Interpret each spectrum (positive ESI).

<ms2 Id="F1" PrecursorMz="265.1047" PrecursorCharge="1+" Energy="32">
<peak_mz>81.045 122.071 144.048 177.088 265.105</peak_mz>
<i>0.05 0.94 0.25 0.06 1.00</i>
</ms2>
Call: The ion is C12H18NaO5+. This ion alone may not settle the call. It comes off at 85 s.

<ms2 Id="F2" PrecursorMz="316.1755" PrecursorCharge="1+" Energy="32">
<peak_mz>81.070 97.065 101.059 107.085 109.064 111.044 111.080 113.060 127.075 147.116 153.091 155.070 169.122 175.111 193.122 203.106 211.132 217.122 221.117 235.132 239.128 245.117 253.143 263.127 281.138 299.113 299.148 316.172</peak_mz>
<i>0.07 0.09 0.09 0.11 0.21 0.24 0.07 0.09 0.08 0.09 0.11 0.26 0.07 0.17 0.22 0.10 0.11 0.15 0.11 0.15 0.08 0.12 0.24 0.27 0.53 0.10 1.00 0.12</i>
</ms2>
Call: Fragments: 299.148 C15H23O6+, 281.138 C15H21O5+, 263.127 C15H19O4+. C15H26NO6+; most likely C15H22O6 as [M+NH4]+. No structure assigned. It comes off at 86 s.

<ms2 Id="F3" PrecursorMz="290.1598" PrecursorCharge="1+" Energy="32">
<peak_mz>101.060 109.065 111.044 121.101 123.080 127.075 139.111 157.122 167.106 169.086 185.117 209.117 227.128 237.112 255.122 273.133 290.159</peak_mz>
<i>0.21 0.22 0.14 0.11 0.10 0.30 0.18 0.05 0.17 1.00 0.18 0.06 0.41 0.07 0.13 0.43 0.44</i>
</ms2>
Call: Fragments: 273.133 C13H21O6+, 227.128 C12H19O4+, 169.086 C9H13O3+, 127.075 C7H11O2+, 109.065 C7H9O+, 101.060 C5H9O2+. The ion is C13H24NO6+. It comes off at 87 s.

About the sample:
Source: Mus musculus
Mass spectrometer: Thermo Q Exactive HF hybrid Orbitrap
Sample metadata: material: liver; medium: standard chow diet
Data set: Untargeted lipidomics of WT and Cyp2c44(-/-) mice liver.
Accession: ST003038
